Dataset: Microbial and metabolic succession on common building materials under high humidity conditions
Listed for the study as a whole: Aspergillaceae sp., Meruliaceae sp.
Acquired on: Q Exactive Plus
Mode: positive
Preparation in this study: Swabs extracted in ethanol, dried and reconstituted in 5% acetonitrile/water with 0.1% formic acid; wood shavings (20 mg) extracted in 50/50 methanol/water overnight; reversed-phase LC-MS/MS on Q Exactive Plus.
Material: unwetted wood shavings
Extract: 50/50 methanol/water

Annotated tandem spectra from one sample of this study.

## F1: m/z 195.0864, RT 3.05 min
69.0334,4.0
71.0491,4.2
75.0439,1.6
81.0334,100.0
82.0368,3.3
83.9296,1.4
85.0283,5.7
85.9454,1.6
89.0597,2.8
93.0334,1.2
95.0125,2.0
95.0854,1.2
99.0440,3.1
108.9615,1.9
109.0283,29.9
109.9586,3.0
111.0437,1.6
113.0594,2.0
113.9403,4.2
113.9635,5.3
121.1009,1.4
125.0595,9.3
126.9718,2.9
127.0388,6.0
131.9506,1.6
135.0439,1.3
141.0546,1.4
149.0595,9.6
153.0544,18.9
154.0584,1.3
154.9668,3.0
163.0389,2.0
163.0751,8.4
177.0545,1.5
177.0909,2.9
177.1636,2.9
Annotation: Likely formula C7H14O6 ([M+H]+, ion C7H15O6+). Class: Organooxygen compounds. Confidence 0.98.
Annotated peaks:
  127.0388 = C6H7O3+
  109.0283 = C6H5O2+
  85.0283 = C4H5O2+
  81.0334 = C5H5O+
  71.0491 = C4H7O+
Chance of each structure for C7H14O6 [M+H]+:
  Quebrachitol, COC1C(O)C(O)C(O)C(O)C1O 0.21
  other 0.79

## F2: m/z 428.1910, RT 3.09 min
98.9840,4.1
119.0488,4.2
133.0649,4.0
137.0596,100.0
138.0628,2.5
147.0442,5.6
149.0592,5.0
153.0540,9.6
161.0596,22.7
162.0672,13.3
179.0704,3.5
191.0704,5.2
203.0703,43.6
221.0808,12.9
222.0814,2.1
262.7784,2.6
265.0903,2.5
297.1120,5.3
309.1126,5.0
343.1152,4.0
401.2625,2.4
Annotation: Likely formula C20H26O9 ([M+NH4]+, ion C20H30NO9+). Confidence 0.99.
Annotated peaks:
  309.1126 = C19H17O4+
  297.1120 = C18H17O4+
  221.0808 = C12H13O4+
  203.0703 = C12H11O3+
  191.0704 = C11H11O3+
  162.0672 = C10H10O2+•
  161.0596 = C10H9O2+
  153.0540 = C8H9O3+
  149.0592 = C9H9O2+
  147.0442 = C9H7O2+
  137.0596 = C8H9O2+
  119.0488 = C8H7O+
Chance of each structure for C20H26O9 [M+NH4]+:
  COc1cc(C(O)C(CO)Oc2ccc(C(O)C(O)CO)cc2OC)ccc1O 0.49
  other 0.51

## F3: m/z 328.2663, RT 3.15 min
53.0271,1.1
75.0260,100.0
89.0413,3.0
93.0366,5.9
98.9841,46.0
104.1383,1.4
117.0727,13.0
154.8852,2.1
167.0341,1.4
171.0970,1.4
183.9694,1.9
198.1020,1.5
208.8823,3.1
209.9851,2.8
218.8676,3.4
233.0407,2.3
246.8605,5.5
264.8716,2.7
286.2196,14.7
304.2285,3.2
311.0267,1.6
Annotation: Unassigned.

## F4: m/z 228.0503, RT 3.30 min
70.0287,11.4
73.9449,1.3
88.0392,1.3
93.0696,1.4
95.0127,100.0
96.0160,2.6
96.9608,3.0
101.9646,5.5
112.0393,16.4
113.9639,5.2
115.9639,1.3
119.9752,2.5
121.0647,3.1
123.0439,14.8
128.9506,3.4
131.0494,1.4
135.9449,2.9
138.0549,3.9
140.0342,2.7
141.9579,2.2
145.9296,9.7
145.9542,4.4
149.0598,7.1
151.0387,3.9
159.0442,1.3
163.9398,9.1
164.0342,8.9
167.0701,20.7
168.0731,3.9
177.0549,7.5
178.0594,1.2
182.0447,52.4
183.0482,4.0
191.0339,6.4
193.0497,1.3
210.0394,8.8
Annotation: Likely formula C9H9NO6 ([M+H]+, ion C9H10NO6+). Class: Carboxylic acids and derivatives. Confidence 0.96.
Annotated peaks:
  210.0394 = C9H8NO5+
  182.0447 = C8H8NO4+
  164.0342 = C8H6NO3+
  123.0439 = C7H7O2+
  112.0393 = C5H6NO2+
  95.0127 = C5H3O2+
  70.0287 = C3H4NO+
Chance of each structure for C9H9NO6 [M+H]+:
  2-(furan-2-carbonylamino)butanedioic acid, O=C(O)CC(NC(=O)c1ccco1)C(=O)O (in silico) 0.18
  other 0.82

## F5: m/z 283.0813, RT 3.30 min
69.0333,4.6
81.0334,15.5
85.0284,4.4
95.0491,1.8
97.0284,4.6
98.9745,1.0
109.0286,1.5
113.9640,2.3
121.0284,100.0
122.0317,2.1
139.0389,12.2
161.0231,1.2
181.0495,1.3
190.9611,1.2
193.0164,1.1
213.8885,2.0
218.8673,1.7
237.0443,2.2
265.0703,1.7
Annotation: Composition C13H15O7+; not identified further. Confidence 1.00.
Annotated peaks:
  139.0389 = C7H7O3+
  121.0284 = C7H5O2+
  97.0284 = C5H5O2+
  85.0284 = C4H5O2+
  81.0334 = C5H5O+
  69.0333 = C4H5O+

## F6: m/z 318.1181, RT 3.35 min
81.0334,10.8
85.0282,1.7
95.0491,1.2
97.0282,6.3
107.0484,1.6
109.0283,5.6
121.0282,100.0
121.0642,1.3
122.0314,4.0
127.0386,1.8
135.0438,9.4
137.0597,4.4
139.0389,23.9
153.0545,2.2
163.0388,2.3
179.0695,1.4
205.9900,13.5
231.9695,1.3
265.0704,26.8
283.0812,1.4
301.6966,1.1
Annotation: Likely formula C13H16O8 ([M+NH4]+, ion C13H20NO8+). Confidence 0.92.
Annotated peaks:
  265.0704 = C13H13O6+
  139.0389 = C7H7O3+
  137.0597 = C8H9O2+
  135.0438 = C8H7O2+
  121.0282 = C7H5O2+
  109.0283 = C6H5O2+
  97.0282 = C5H5O2+
  81.0334 = C5H5O+

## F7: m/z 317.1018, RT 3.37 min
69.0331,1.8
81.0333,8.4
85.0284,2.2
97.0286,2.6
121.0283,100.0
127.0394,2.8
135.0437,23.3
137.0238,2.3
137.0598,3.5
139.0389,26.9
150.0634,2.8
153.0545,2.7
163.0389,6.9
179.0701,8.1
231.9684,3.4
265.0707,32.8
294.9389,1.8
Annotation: Tentative composition C17H17O6+. Confidence 0.85.
Annotated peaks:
  265.0707 = C13H13O6+
  179.0701 = C10H11O3+
  163.0389 = C9H7O3+
  139.0389 = C7H7O3+
  135.0437 = C8H7O2+
  121.0283 = C7H5O2+
  81.0333 = C5H5O+

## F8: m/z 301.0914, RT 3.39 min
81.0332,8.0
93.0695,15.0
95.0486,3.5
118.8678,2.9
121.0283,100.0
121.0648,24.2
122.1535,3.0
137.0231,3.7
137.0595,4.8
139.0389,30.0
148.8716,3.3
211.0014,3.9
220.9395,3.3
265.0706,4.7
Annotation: Likely formula C13H16O8 ([M+H]+, ion C13H17O8+). Confidence 0.91.
Annotated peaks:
  265.0706 = C13H13O6+
  139.0389 = C7H7O3+
  137.0595 = C8H9O2+
  121.0648 = C8H9O+
  121.0283 = C7H5O2+
  93.0695 = C7H9+
  81.0332 = C5H5O+

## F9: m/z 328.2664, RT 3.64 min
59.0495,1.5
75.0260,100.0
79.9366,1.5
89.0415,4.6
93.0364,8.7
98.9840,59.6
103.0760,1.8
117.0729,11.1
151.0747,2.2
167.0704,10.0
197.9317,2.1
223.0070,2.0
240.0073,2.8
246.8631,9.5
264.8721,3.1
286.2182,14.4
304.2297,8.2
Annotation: Not annotated.

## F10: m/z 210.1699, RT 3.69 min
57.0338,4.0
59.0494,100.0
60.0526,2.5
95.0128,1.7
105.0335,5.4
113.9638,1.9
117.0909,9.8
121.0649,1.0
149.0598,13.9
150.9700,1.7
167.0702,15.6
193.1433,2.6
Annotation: Likely formula C9H20O4 ([M+NH4]+, ion C9H24NO4+). Class: Organooxygen compounds. Confidence 0.98.
Annotated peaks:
  117.0909 = C6H13O2+
  59.0494 = C3H7O+
  57.0338 = C3H5O+
Chance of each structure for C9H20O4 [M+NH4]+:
  2-[2-(2-hydroxypropoxy)propoxy]propan-1-ol, CC(O)COC(C)COC(C)CO 0.08
  3-[3-(3-hydroxypropoxy)propoxy]propan-1-ol, OCCCOCCCOCCCO 0.08
  other 0.84

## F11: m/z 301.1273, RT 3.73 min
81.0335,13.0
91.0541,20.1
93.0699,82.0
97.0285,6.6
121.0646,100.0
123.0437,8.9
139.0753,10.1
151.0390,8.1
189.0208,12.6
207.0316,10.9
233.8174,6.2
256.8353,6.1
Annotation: Composition C14H21O7+; not identified further. Confidence 1.00.
Annotated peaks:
  151.0390 = C8H7O3+
  139.0753 = C8H11O2+
  123.0437 = C7H7O2+
  121.0646 = C8H9O+
  97.0285 = C5H5O2+
  93.0699 = C7H9+
  91.0541 = C7H7+
  81.0335 = C5H5O+

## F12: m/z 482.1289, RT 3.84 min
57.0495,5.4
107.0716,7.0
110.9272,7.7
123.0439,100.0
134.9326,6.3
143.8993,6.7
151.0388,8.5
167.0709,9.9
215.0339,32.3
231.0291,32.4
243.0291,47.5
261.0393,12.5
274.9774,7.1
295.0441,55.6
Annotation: Likely formula C21H20O12 ([M+NH4]+, ion C21H24NO12+). Confidence 0.94.
Annotated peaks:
  295.0441 = C13H11O8+
  261.0393 = C13H9O6+
  243.0291 = C13H7O5+
  231.0291 = C12H7O5+
  215.0339 = C12H7O4+
  167.0709 = C9H11O3+
  151.0388 = C8H7O3+
  123.0439 = C7H7O2+

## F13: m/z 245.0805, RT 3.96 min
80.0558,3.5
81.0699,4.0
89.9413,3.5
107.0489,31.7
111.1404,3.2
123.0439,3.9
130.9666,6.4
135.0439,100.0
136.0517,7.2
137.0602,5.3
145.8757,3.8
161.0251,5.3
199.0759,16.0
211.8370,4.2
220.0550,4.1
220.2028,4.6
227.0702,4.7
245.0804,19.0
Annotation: Tentative: piceatannol (C14H12O4, [M+H]+), Oc1cc(O)cc(C=Cc2ccc(O)c(O)c2)c1, or a close isomer. (Phenylpropanoids and polyketides / Stilbenes).
Annotated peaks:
  245.0804 = C14H13O4+ (precursor)
  227.0702 = C14H11O3+
  199.0759 = C13H11O2+
  137.0602 = C8H9O2+
  135.0439 = C8H7O2+
  123.0439 = C7H7O2+
  107.0489 = C7H7O+

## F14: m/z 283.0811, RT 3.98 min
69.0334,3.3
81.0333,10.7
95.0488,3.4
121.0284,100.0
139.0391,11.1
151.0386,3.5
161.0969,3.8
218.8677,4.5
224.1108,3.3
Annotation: Composition C13H15O7+; not identified further. Confidence 1.00.
Annotated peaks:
  139.0391 = C7H7O3+
  121.0284 = C7H5O2+
  81.0333 = C5H5O+

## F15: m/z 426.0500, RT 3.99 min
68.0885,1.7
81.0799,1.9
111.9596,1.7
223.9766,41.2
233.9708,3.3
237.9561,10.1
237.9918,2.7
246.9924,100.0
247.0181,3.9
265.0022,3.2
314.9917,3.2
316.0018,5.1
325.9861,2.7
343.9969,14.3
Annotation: No annotation.

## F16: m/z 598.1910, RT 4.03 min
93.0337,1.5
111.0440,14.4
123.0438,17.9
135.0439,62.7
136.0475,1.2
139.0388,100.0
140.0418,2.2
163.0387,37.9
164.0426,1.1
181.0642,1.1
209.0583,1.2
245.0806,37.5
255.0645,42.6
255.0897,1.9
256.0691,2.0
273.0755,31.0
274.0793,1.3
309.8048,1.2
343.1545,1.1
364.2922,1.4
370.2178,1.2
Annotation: Likely formula C30H28O12 ([M+NH4]+, ion C30H32NO12+). Confidence 0.95.
Annotated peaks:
  273.0755 = C15H13O5+
  255.0645 = C15H11O4+
  245.0806 = C14H13O4+
  163.0387 = C9H7O3+
  139.0388 = C7H7O3+
  135.0439 = C8H7O2+
  123.0438 = C7H7O2+
  111.0440 = C6H7O2+

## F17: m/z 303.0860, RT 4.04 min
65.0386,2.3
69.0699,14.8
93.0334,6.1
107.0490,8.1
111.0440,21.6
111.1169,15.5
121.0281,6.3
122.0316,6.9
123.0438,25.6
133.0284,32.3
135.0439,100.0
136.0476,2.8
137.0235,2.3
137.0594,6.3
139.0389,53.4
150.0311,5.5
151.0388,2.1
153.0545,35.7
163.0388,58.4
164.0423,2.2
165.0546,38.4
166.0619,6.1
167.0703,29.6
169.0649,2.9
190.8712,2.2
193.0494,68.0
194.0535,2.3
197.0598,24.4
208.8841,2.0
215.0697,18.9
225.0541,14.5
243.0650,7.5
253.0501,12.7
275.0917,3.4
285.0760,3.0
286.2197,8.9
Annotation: Composition C16H15O6+; not identified further. Confidence 1.00.
Annotated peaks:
  253.0501 = C15H9O4+
  243.0650 = C14H11O4+
  225.0541 = C14H9O3+
  215.0697 = C13H11O3+
  197.0598 = C13H9O2+
  193.0494 = C10H9O4+
  167.0703 = C9H11O3+
  165.0546 = C9H9O3+
  163.0388 = C9H7O3+
  153.0545 = C8H9O3+
  139.0389 = C7H7O3+
  137.0594 = C8H9O2+
  135.0439 = C8H7O2+
  133.0284 = C8H5O2+
  123.0438 = C7H7O2+
  121.0281 = C7H5O2+
  111.0440 = C6H7O2+
  107.0490 = C7H7O+
  93.0334 = C6H5O+
  69.0699 = C5H9+

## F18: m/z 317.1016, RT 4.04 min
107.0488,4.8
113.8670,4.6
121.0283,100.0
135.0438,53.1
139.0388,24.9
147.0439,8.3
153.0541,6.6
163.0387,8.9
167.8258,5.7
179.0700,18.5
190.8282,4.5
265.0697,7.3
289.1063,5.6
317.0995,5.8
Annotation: Tentative composition C17H17O6+. Confidence 0.85.
Annotated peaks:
  317.0995 = C17H17O6+ (precursor)
  289.1063 = C16H17O5+
  265.0697 = C13H13O6+
  179.0700 = C10H11O3+
  163.0387 = C9H7O3+
  153.0541 = C8H9O3+
  147.0439 = C9H7O2+
  139.0388 = C7H7O3+
  135.0438 = C8H7O2+
  121.0283 = C7H5O2+
  107.0488 = C7H7O+
